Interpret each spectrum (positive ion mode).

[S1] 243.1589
(69.0709, 6)(C5H9+) (81.0708, 12)(C6H9+) (91.0550, 5)(C7H7+) (93.0707, 5)(C7H9+) (95.0863, 8)(C7H11+)
(105.0706, 12)(C8H9+) (107.0862, 8)(C8H11+) (109.0655, 6)(C7H9O+) (111.0447, 4)(C6H7O2+) (119.0861, 10)(C9H11+)
(121.1017, 9) (123.0810, 10) (123.1173, 9)(C9H15+) (133.1016, 10) (147.1171, 63)(C11H15+ loss of C2H8O4)
(148.1205, 5) (151.0757, 9) (151.1120, 10)(C10H15O+ loss of C3H8O3) (157.1015, 4)(C12H13+ loss of CH10O4) (164.1156, 6)
(165.1279, 52)(C11H17O+ loss of C2H6O3) (175.1121, 24)(C12H15O+ loss of CH8O3) (193.1228, 100)(C12H17O2+ loss of CH6O2) (194.1261, 8) (197.1536, 6)(C12H21O2+ loss of CH2O2)
(207.1383, 4)(C13H19O2+ loss of 2 H2O) (211.1332, 13)(C12H19O3+ loss of CH4O) (225.1486, 21) (229.1438, 16)(C12H21O4+ loss of CH2)
Interpretation: The ion is C13H23O4+. Observed at 9.9 min.

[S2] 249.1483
(81.0708, 25)(C6H9+) (93.0707, 26)(C7H9+) (95.0864, 26)(C7H11+) (105.0706, 24)(C8H9+) (107.0863, 31)(C8H11+)
(109.0655, 23)(C7H9O+) (109.1018, 19)(C8H13+) (111.0447, 23)(C6H7O2+) (119.0861, 33)(C9H11+) (121.0654, 26)(C8H9O+)
(121.1018, 27) (123.0446, 18)(C7H7O2+) (123.0810, 38) (133.1016, 34) (135.0445, 32)(C8H7O2+)
(137.0602, 22)(C8H9O2+) (145.1016, 20) (147.0808, 24)(C10H11O+) (147.1172, 32)(C11H15+) (149.0602, 41)(C9H9O2+)
(161.0965, 30)(C11H13O+ loss of C4H8O2) (161.1329, 23)(C12H17+ loss of C3H4O3) (171.1171, 20)(C13H15+ loss of C2H6O3) (175.0759, 23)(C11H11O2+ loss of C4H10O) (175.1122, 28)(C12H15O+ loss of C3H6O2)
(187.1486, 19)(C14H19+ loss of CH2O3) (189.0914, 49)(C12H13O2+ loss of C3H8O) (189.1277, 41)(C13H17O+ loss of C2H4O2) (203.1072, 24)(C13H15O2+ loss of C2H6O) (203.1436, 29)(C14H19O+ loss of CH2O2)
(207.1384, 31)(C13H19O2+ loss of C2H2O) (217.0866, 19) (217.1224, 23)(C14H17O2+ loss of CH4O) (231.1024, 22) (231.1385, 39)(C15H19O2+ loss of H2O)
(249.1490, 100)(precursor)
Interpretation: The ion is C15H21O3+. Observed at 9.7 min.

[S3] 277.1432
(55.0553, 13)(C4H7+) (57.0710, 21)(C4H9+) (69.0710, 8)(C5H9+) (81.0708, 10)(C6H9+) (93.0708, 10)(C7H9+)
(95.0864, 12)(C7H11+) (105.0706, 8)(C8H9+) (107.0863, 12)(C8H11+) (109.1019, 10)(C8H13+) (119.0862, 9)(C9H11+)
(121.1017, 13) (123.0810, 9) (131.0860, 7)(C10H11+) (133.1016, 10) (135.0809, 9)
(135.1172, 8)(C10H15+) (145.1017, 9) (147.1173, 9)(C11H15+) (149.0238, 100)(C8H5O3+) (157.1018, 11)(C12H13+)
(161.0967, 9)(C11H13O+) (171.1173, 10)(C13H15+) (175.0760, 15)(C11H11O2+) (175.1122, 9)(C12H15O+) (189.1276, 8)(C13H17O+ loss of C3H4O3)
(199.1124, 10)(C14H15O+ loss of C2H6O3) (203.0706, 13)(C12H11O3+ loss of C4H10O) (203.1071, 10)(C13H15O2+ loss of C3H6O2) (217.0866, 8)(C13H13O3+ loss of C3H8O) (217.1228, 21)(C14H17O2+ loss of C2H4O2)
(217.1583, 8) (231.1388, 7)(C15H19O2+ loss of CH2O2) (245.1178, 10)(C15H17O3+ loss of CH4O) (259.1338, 9)(C16H19O3+ loss of H2O) (259.1700, 11)
(277.1445, 26)(precursor)
Interpretation: The ion is C16H21O4+. Likely class: Benzene and substituted derivatives. Observed at 10.0 min.

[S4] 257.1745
(57.0346, 18)(C3H5O+) (67.0553, 9)(C5H7+) (69.0709, 10)(C5H9+) (81.0708, 21)(C6H9+) (83.0864, 10)(C6H11+)
(91.0550, 8)(C7H7+) (93.0707, 10)(C7H9+) (95.0863, 22)(C7H11+) (97.0656, 9)(C6H9O+) (105.0706, 13)(C8H9+)
(107.0862, 20)(C8H11+) (109.1019, 11)(C8H13+) (119.0861, 17)(C9H11+) (121.1017, 20) (123.0809, 10)
(123.1173, 8)(C9H15+) (125.0966, 20)(C8H13O+) (131.0860, 8)(C10H11+) (133.1016, 13) (137.0966, 10)(C9H13O+)
(147.1171, 31)(C11H15+) (151.1122, 9)(C10H15O+) (157.1014, 8)(C12H13+) (161.1329, 31)(C12H17+ loss of C2H8O4) (165.0914, 11)
(165.1279, 14)(C11H17O+ loss of C3H8O3) (175.1121, 12)(C12H15O+ loss of C2H10O3) (179.1434, 13)(C12H19O+ loss of C2H6O3) (189.1277, 11)(C13H17O+ loss of CH8O3) (193.0863, 9)
(193.1228, 16)(C12H17O2+ loss of C2H8O2) (197.1540, 81)(C12H21O2+ loss of C2H4O2) (207.1384, 21)(C13H19O2+ loss of CH6O2) (225.1489, 100)(C13H21O3+ loss of CH4O) (226.1523, 9)
(226.1804, 13)
Interpretation: C14H25O4+; most likely C14H24O4 as [M+H]+. No structure assigned. Observed at 9.8 min.

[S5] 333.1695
(57.0710, 51)(C4H9+) (69.0709, 46)(C5H9+) (74.0610, 44) (81.0708, 89)(C6H9+) (95.0500, 59)(C6H7O+)
(95.0863, 100)(C7H11+) (107.0862, 66)(C8H11+) (109.0656, 45)(C7H9O+) (109.1019, 81)(C8H13+) (119.0862, 56)(C9H11+)
(121.1018, 65) (122.0817, 74) (123.0807, 44) (133.1017, 58) (135.1172, 45)(C10H15+)
(137.0966, 46)(C9H13O+) (139.0757, 51)(C8H11O2+) (145.1015, 47) (149.0967, 43)(C10H13O+) (157.1019, 49)(C12H13+)
(159.1172, 52)(C12H15+) (171.1172, 61)(C13H15+) (185.1328, 48)(C14H17+) (199.1124, 44)(C14H15O+) (201.1642, 63)(C15H21+)
(213.1281, 50)(C15H17O+) (219.1749, 53)(C15H23O+) (227.1440, 43)(C16H19O+) (241.1230, 46)(C16H17O2+ loss of C3H8O3) (251.2011, 65)
(255.1388, 55)(C17H19O2+ loss of C2H6O3) (265.1447, 87)(C15H21O4+ loss of C4H4O) (273.1497, 59)(C17H21O3+ loss of C2H4O2) (284.2956, 89) (315.1600, 53)(C19H23O4+ loss of H2O)
(333.1701, 99)(precursor)
Interpretation: C19H25O5+; most likely C19H24O5 as [M+H]+. No structure assigned. Observed at 9.8 min.

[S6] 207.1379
(67.0553, 10)(C5H7+) (79.0552, 9)(C6H7+) (81.0708, 16)(C6H9+) (91.0551, 25)(C7H7+) (93.0707, 22)(C7H9+)
(95.0500, 73)(C6H7O+) (95.0864, 23)(C7H11+) (105.0706, 28)(C8H9+) (107.0863, 20)(C8H11+) (109.0655, 14)(C7H9O+ loss of C6H10O)
(109.1019, 15)(C8H13+ loss of C5H6O2) (111.0811, 9)(C7H11O+ loss of C6H8O) (119.0861, 41)(C9H11+ loss of C4H8O2) (121.0655, 9)(C8H9O+ loss of C5H10O) (121.1018, 20)
(123.0810, 24) (123.1173, 9)(C9H15+ loss of C4H4O2) (133.0653, 10)(C9H9O+ loss of C4H10O) (133.1016, 42) (137.0964, 13)(C9H13O+ loss of C4H6O)
(147.0809, 26)(C10H11O+ loss of C3H8O) (147.1172, 41)(C11H15+ loss of C2H4O2) (149.0966, 15)(C10H13O+ loss of C3H6O) (151.0760, 10)(C9H11O2+ loss of C4H8) (151.1121, 22)(C10H15O+ loss of C3H4O)
(161.0966, 15)(C11H13O+ loss of C2H6O) (161.1329, 27)(C12H17+ loss of CH2O2) (165.0915, 16)(C10H13O2+ loss of C3H6) (165.1279, 21)(C11H17O+ loss of C2H2O) (171.1171, 11)(C13H15+ loss of 2 H2O)
(179.1072, 15)(C11H15O2+ loss of C2H4) (179.1435, 25)(C12H19O+ loss of CO) (189.0917, 9) (189.1279, 29)(C13H17O+ loss of H2O) (189.1641, 12)
(207.1384, 100)(precursor)
Interpretation: The ion is C13H19O2+. Observed at 9.9 min.

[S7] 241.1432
(57.0710, 10)(C4H9+) (67.0553, 17)(C5H7+) (69.0709, 13)(C5H9+) (79.0552, 13)(C6H7+) (81.0709, 19)(C6H9+)
(83.0501, 11)(C5H7O+) (83.0865, 9)(C6H11+) (85.0658, 10)(C5H9O+) (93.0708, 18)(C7H9+) (95.0864, 28)(C7H11+)
(97.0656, 28)(C6H9O+) (107.0863, 19)(C8H11+) (109.1019, 10)(C8H13+) (111.0448, 20)(C6H7O2+) (113.0604, 19)(C6H9O2+)
(119.0862, 14)(C9H11+) (121.1018, 41) (123.0810, 14) (125.0603, 34)(C7H9O2+) (131.0860, 14)(C10H11+)
(135.1173, 36)(C10H15+) (139.1122, 100)(C9H15O+) (145.1016, 35) (147.1173, 10)(C11H15+ loss of C2H6O4) (149.0966, 20)(C10H13O+ loss of C3H8O3)
(153.1278, 12)(C10H17O+ loss of C3H4O3) (163.1122, 83)(C11H15O+ loss of C2H6O3) (167.1071, 60)(C10H15O2+ loss of C3H6O2) (173.0965, 11)(C12H13O+ loss of CH8O3) (181.1228, 38)(C11H17O2+ loss of C2H4O2)
(191.1071, 60)(C12H15O2+ loss of CH6O2) (209.1178, 78)(C12H17O3+ loss of CH4O) (210.1211, 9) (223.1695, 11) (227.1283, 83)(C12H19O4+ loss of CH2)
(228.1320, 10)
Interpretation: The ion is C13H21O4+. Observed at 10.0 min.

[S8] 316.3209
(57.0710, 9)(C4H9+) (69.0709, 3)(C5H9+) (70.0662, 4) (71.0866, 5)(C5H11+) (81.0708, 2)(C6H9+)
(83.0865, 2)(C6H11+) (85.1021, 3)(C6H13+) (88.0766, 13) (93.0707, 2)(C7H9+) (95.0863, 3)(C7H11+)
(97.0656, 2)(C6H9O+) (102.0922, 2) (106.0870, 20) (107.0858, 3)(C8H11+) (109.1019, 3)(C8H13+)
(119.0862, 2) (121.1018, 2) (133.1016, 2) (135.1172, 2)(C10H15+) (145.1016, 2)
(151.1124, 2) (157.1018, 2) (159.1173, 2) (167.0710, 2) (169.1047, 7)
(171.1170, 2) (186.1316, 2) (207.1383, 3) (215.1100, 6) (232.1372, 3)
(257.1180, 2) (257.1541, 3) (271.1693, 2) (298.3111, 3)(C19H40NO+ loss of H2O) (299.1645, 2)
(316.3218, 100)(precursor)
Interpretation: The ion is C19H42NO2+. Observed at 10.0 min.

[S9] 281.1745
(57.0710, 40)(C4H9+) (69.0709, 11)(C5H9+) (71.0865, 23)(C5H11+) (81.0708, 13)(C6H9+) (89.0606, 73)
(95.0499, 10)(C6H7O+) (95.0863, 15)(C7H11+) (99.0448, 10)(C5H7O2+) (105.0706, 10)(C8H9+) (107.0862, 16)(C8H11+)
(109.0655, 10)(C7H9O+) (109.1019, 13)(C8H13+) (119.0862, 14)(C9H11+) (121.1017, 12) (123.0809, 12)
(133.0864, 10) (133.1015, 14) (137.0601, 22)(C8H9O2+) (137.0964, 14)(C9H13O+) (147.1173, 12)(C11H15+)
(151.0773, 12) (151.0969, 70)(C6H15O4+) (161.0965, 15)(C11H13O+) (165.0915, 21)(C10H13O2+) (175.1122, 11)(C12H15O+)
(185.1329, 10)(C14H17+ loss of C2H8O4) (189.0916, 12) (203.1071, 13)(C13H15O2+ loss of C3H10O2) (203.1435, 29)(C14H19O+ loss of C2H6O3) (207.1383, 45)(C13H19O2+ loss of C3H6O2)
(221.1163, 14) (221.1529, 11) (231.1384, 11)(C15H19O2+ loss of CH6O2) (249.1490, 100)(C15H21O3+ loss of CH4O) (263.1643, 19)
(281.1750, 27)(precursor)
Interpretation: C16H25O4+; most likely C16H24O4 as [M+H]+. No structure assigned. Observed at 9.7 min.

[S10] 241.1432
(57.0710, 7)(C4H9+) (67.0552, 16)(C5H7+) (69.0709, 15)(C5H9+) (79.0552, 12)(C6H7+) (81.0708, 17)(C6H9+)
(83.0864, 7)(C6H11+) (85.0657, 14)(C5H9O+) (93.0707, 14)(C7H9+) (95.0863, 15)(C7H11+) (97.0655, 13)(C6H9O+)
(107.0862, 16)(C8H11+) (109.0655, 14)(C7H9O+) (109.1018, 9)(C8H13+) (111.0447, 60)(C6H7O2+) (111.0811, 10)(C7H11O+)
(119.0861, 11)(C9H11+) (121.1017, 44) (123.0810, 29) (125.0602, 58)(C7H9O2+) (135.0808, 10)
(135.1172, 44)(C10H15+) (143.0706, 10)(C7H11O3+ loss of C6H10O) (145.1015, 22) (149.0965, 14)(C10H13O+ loss of C3H8O3) (159.1172, 7)(C12H15+ loss of CH6O4)
(163.1121, 100)(C11H15O+ loss of C2H6O3) (164.1156, 10) (181.0873, 9)(C10H13O3+ loss of C3H8O) (181.1226, 14)(C11H17O2+ loss of C2H4O2) (183.1021, 16)(C10H15O3+ loss of C3H6O)
(191.1070, 24)(C12H15O2+ loss of CH6O2) (195.1384, 7)(C12H19O2+ loss of CH2O2) (205.1229, 10)(C13H17O2+ loss of 2 H2O) (209.1176, 25)(C12H17O3+ loss of CH4O) (223.1692, 12)
(241.1432, 9)(precursor)
Interpretation: The ion is C13H21O4+. Observed at 9.8 min.

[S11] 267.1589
(69.0709, 39)(C5H9+) (81.0708, 56)(C6H9+) (83.0864, 38)(C6H11+) (93.0707, 45)(C7H9+) (95.0863, 58)(C7H11+)
(97.0656, 39)(C6H9O+) (105.0706, 47)(C8H9+) (107.0863, 64)(C8H11+) (109.0655, 36)(C7H9O+) (109.1019, 59)(C8H13+)
(111.0447, 53)(C6H7O2+) (119.0861, 64)(C9H11+) (121.1018, 55) (123.0810, 58) (133.1016, 72)
(137.0965, 36)(C9H13O+) (139.0757, 56)(C8H11O2+) (147.0809, 55)(C10H11O+) (147.1172, 58)(C11H15+) (149.0964, 35)(C10H13O+)
(151.1121, 38)(C10H15O+) (161.1329, 35)(C12H17+) (165.0915, 43)(C10H13O2+) (165.1280, 35)(C11H17O+) (175.1122, 44)(C12H15O+ loss of C3H8O3)
(185.1331, 38)(C14H17+ loss of CH6O4) (189.1277, 44)(C13H17O+ loss of C2H6O3) (203.1435, 40)(C14H19O+ loss of CH2O2 + H2O) (207.1014, 48) (207.1379, 54)
(221.1540, 89)(C14H21O2+ loss of CH2O2) (231.1385, 63)(C15H19O2+ loss of 2 H2O) (235.1335, 66)(C14H19O3+ loss of CH4O) (249.1492, 100)(C15H21O3+ loss of H2O) (249.1855, 55)
(267.1600, 63)(precursor)
Interpretation: The ion is C15H23O4+. Observed at 9.8 min.

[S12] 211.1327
(55.0553, 22)(C4H7+) (57.0346, 29)(C3H5O+) (57.0709, 31)(C4H9+) (67.0553, 24)(C5H7+) (69.0709, 40)(C5H9+)
(71.0501, 17)(C4H7O+) (81.0708, 59)(C6H9+) (83.0500, 23)(C5H7O+) (83.0864, 32)(C6H11+) (85.0657, 27)(C5H9O+)
(91.0550, 46)(C7H7+) (93.0707, 18)(C7H9+) (95.0499, 17)(C6H7O+) (95.0863, 67)(C7H11+) (97.1019, 21)(C7H13+)
(105.0706, 30)(C8H9+) (107.0862, 25)(C8H11+) (109.0655, 35)(C7H9O+) (109.1018, 67)(C8H13+) (119.0861, 47)(C9H11+ loss of C3H8O3)
(123.0810, 20) (123.1173, 49)(C9H15+ loss of C3H4O3) (133.1016, 91) (137.0965, 42)(C9H13O+ loss of C3H6O2) (137.1328, 16)(C10H17+ loss of C2H2O3)
(139.1121, 57)(C9H15O+ loss of C3H4O2) (147.1171, 42)(C11H15+ loss of CH2O2 + H2O) (151.0759, 20)(C9H11O2+ loss of C3H8O) (151.1121, 85)(C10H15O+ loss of C2H4O2) (165.1278, 46)(C11H17O+ loss of CH2O2)
(169.1227, 83)(C10H17O2+ loss of C2H2O) (179.1071, 47)(C11H15O2+ loss of CH4O) (183.1382, 17)(C11H19O2+ loss of CO) (183.1748, 17) (193.1227, 63)(C12H17O2+ loss of H2O)
(211.1326, 100)(precursor)
Interpretation: The ion is C12H19O3+. Observed at 9.9 min.

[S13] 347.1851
(69.0345, 9)(C4H5O+) (81.0709, 12)(C6H9+) (85.0658, 12)(C5H9O+) (93.0707, 9)(C7H9+) (95.0863, 13)(C7H11+)
(105.0706, 8)(C8H9+) (107.0863, 12)(C8H11+) (109.0655, 8)(C7H9O+) (109.1020, 10)(C8H13+) (111.0447, 11)(C6H7O2+)
(113.0604, 100)(C6H9O2+) (115.0396, 15)(C5H7O3+) (119.0861, 11)(C9H11+) (121.1018, 11) (123.0811, 12)
(135.0809, 8) (151.0758, 15)(C9H11O2+) (157.1019, 8)(C12H13+) (159.1173, 9)(C12H15+) (167.1071, 12)(C10H15O2+)
(171.1174, 8)(C13H15+) (173.1329, 9)(C13H17+) (201.1280, 21)(C14H17O+) (219.1384, 17)(C14H19O2+) (229.1235, 10)(C15H17O2+)
(247.1331, 24)(C15H19O3+) (248.1370, 9) (265.1431, 11) (269.1542, 10)(C18H21O2+ loss of C2H6O3) (274.1441, 9)
(279.1603, 20)(C16H23O4+ loss of C4H4O) (280.1632, 9) (287.1289, 8)(C17H19O4+ loss of C3H8O) (287.1653, 9)(C18H23O3+ loss of C2H4O2) (329.1756, 11)(C20H25O4+ loss of H2O)
(347.1866, 22)(precursor)
Interpretation: The ion is C20H27O5+. Observed at 9.8 min.

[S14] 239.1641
(57.0346, 11) (57.0710, 15)(C4H9+) (67.0553, 12)(C5H7+) (69.0709, 13)(C5H9+) (81.0709, 21)(C6H9+)
(83.0865, 13)(C6H11+) (85.0658, 13)(C5H9O+) (93.0708, 15)(C7H9+) (95.0500, 15)(C6H7O+) (95.0864, 28)(C7H11+)
(97.0657, 13)(C6H9O+) (105.0706, 13)(C8H9+) (107.0863, 16)(C8H11+) (109.0655, 29)(C7H9O+) (109.1019, 32)(C8H13+)
(111.0812, 10)(C7H11O+) (119.0862, 21)(C9H11+) (121.1018, 18) (123.0811, 21) (123.1174, 12)(C9H15+)
(133.1017, 20) (135.1173, 12)(C10H15+) (137.0966, 19)(C9H13O+) (147.1172, 11)(C11H15+ loss of C3H8O3) (161.0966, 13)(C11H13O+ loss of C3H10O2)
(161.1329, 24)(C12H17+ loss of C2H6O3) (165.0916, 13)(C10H13O2+ loss of C4H10O) (175.1485, 9)(C13H19+ loss of CH2O2 + H2O) (179.1073, 25)(C11H15O2+ loss of C3H8O) (179.1435, 21)(C12H19O+ loss of C2H4O2)
(197.1540, 11) (207.1023, 23) (207.1385, 31) (211.1696, 20) (221.1540, 12)(C14H21O2+ loss of H2O)
(239.1645, 100)(precursor)
Interpretation: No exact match. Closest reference: Walleminone, C=C1CC(O)C(O)C(C)C(=O)CC2C1CC2(C)C ([M+H]+ 253.1798), shifted by -14.0157 (-CH2). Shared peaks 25, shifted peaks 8. That gives C14H22O3 ([M+H]+). The link is tentative. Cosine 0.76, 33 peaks. Observed at 10.0 min.

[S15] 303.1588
(81.0708, 25)(C6H9+) (91.0551, 61)(C7H7+) (93.0707, 26)(C7H9+) (95.0864, 26)(C7H11+) (105.0707, 33)(C8H9+)
(107.0862, 27)(C8H11+) (109.1019, 20)(C8H13+) (119.0862, 31)(C9H11+) (121.1017, 19) (123.0810, 19)
(131.0860, 19)(C10H11+) (133.1017, 25) (135.0809, 26) (143.0860, 31)(C11H11+) (145.1016, 27)
(157.1019, 26)(C12H13+) (159.1173, 20)(C12H15+) (165.0916, 20)(C10H13O2+) (169.1016, 21)(C13H13+) (171.1171, 19)(C13H15+)
(173.0966, 22)(C12H13O+) (183.1175, 27)(C14H15+) (187.1122, 19)(C13H15O+) (197.1331, 37)(C15H17+) (201.0915, 19)(C13H13O2+)
(201.1282, 20)(C14H17O+) (212.2377, 22) (225.1295, 24) (229.1226, 20)(C15H17O2+ loss of C3H6O2) (239.1434, 19)(C17H19O+ loss of CH2O2 + H2O)
(243.1010, 21) (243.1384, 44)(C16H19O2+ loss of C2H4O2) (257.1543, 38)(C17H21O2+ loss of CH2O2) (285.1495, 42)(C18H21O3+ loss of H2O) (285.1853, 24)
(303.1600, 100)(precursor)
Interpretation: The ion is C18H23O4+. Observed at 9.8 min.

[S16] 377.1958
(57.0710, 92)(C4H9+) (69.0709, 54)(C5H9+) (81.0709, 61)(C6H9+) (83.0501, 44)(C5H7O+) (93.0707, 54)(C7H9+)
(95.0863, 63)(C7H11+) (107.0862, 62)(C8H11+) (109.0655, 51)(C7H9O+) (109.1019, 57)(C8H13+) (119.0860, 53)(C9H11+)
(121.1018, 54) (123.0811, 43) (133.1016, 47) (135.0808, 56) (137.0602, 87)(C8H9O2+)
(145.1016, 50) (151.0761, 49)(C9H11O2+) (159.1174, 46)(C12H15+) (161.0963, 47)(C11H13O+) (173.0968, 44)(C12H13O+)
(209.1309, 49) (211.1123, 44)(C15H15O+) (225.1287, 44)(C16H17O+) (243.1392, 43)(C16H19O2+) (257.1543, 50)(C17H21O2+)
(271.1695, 44)(C18H23O2+) (281.1543, 46)(C19H21O2+ loss of C2H8O4) (285.1496, 62)(C18H21O3+ loss of C3H8O3) (293.1832, 43) (299.1648, 94)(C19H23O3+ loss of C2H6O3)
(302.1867, 86) (317.1757, 63)(C19H25O4+ loss of C2H4O2) (327.1588, 72) (345.1704, 91)(C20H25O5+ loss of CH4O) (359.1859, 63)(C21H27O5+ loss of H2O)
(377.1968, 100)(precursor)
Interpretation: C21H29O6+; most likely C21H28O6 as [M+H]+. No structure assigned. Observed at 9.8 min.

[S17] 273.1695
(57.0710, 8)(C4H9+) (62.0611, 7) (67.0552, 11)(C5H7+) (69.0709, 6)(C5H9+) (71.0501, 7)(C4H7O+)
(79.0552, 7)(C6H7+) (81.0708, 13)(C6H9+) (85.0657, 12)(C5H9O+) (93.0707, 8)(C7H9+) (95.0863, 20)(C7H11+)
(97.0656, 16)(C6H9O+) (107.0863, 8)(C8H11+) (111.0447, 7)(C6H7O2+) (113.0604, 12)(C6H9O2+) (119.0861, 10)(C9H11+)
(121.1017, 25) (125.0602, 16)(C7H9O2+) (131.0860, 11)(C10H11+) (135.1172, 18)(C10H15+) (139.1121, 46)(C9H15O+)
(145.1016, 23) (147.1172, 7)(C11H15+) (149.0965, 9)(C10H13O+) (163.1121, 60)(C11H15O+) (167.1071, 38)(C10H15O2+)
(173.0966, 7)(C12H13O+) (181.1227, 19)(C11H17O2+ loss of C3H8O3) (191.1071, 41)(C12H15O2+ loss of C2H10O3) (195.1384, 16)(C12H19O2+ loss of C2H6O3) (197.1539, 9)(C12H21O2+ loss of C2H4O3)
(209.1176, 61)(C12H17O3+ loss of C2H8O2) (225.1489, 16)(C13H21O3+ loss of CH4O2) (227.1281, 100)(C12H19O4+ loss of C2H6O) (228.1313, 9) (240.1961, 7)
(241.1439, 12)(C13H21O4+ loss of CH4O)
Interpretation: C14H25O5+; most likely C14H24O5 as [M+H]+. No structure assigned. Observed at 10.0 min.

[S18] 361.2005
(69.0709, 57)(C5H9+) (81.0709, 69)(C6H9+) (93.0707, 61)(C7H9+) (95.0864, 69)(C7H11+) (97.0656, 41)(C6H9O+)
(107.0862, 58)(C8H11+) (109.0656, 51)(C7H9O+) (109.1019, 52)(C8H13+) (111.0448, 42)(C6H7O2+) (115.0760, 71)(C6H11O2+)
(119.0861, 59)(C9H11+) (121.1017, 57) (123.0812, 41) (129.0552, 55)(C6H9O3+) (129.0914, 47)(C7H13O2+)
(131.0859, 44)(C10H11+) (133.1016, 57) (135.0808, 50) (137.0601, 40)(C8H9O2+) (139.0757, 48)(C8H11O2+)
(145.1015, 45) (149.0963, 39)(C10H13O+) (159.1174, 40)(C12H15+) (167.0713, 40)(C9H11O3+) (171.1180, 43)(C13H15+)
(227.1077, 40)(C15H15O2+) (233.1540, 44)(C15H21O2+) (241.1230, 48)(C16H17O2+) (243.1391, 41)(C16H19O2+) (283.1345, 43)(C18H19O3+ loss of C3H10O2)
(283.1705, 51)(C19H23O2+ loss of C2H6O3) (301.1455, 53)(C18H21O4+ loss of C3H8O) (301.1816, 46)(C19H25O3+ loss of C2H4O2) (329.1768, 70)(C20H25O4+ loss of CH4O) (343.1921, 53)(C21H27O4+ loss of H2O)
(361.2027, 100)(precursor)
Interpretation: The ion is C21H29O5+. Observed at 9.9 min.

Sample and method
Source given for the study: environmental samples
Run details: extract: PPL solid-phase extraction; method: laboratory 12; material: marine dissolved organic matter, PPL extract
Project: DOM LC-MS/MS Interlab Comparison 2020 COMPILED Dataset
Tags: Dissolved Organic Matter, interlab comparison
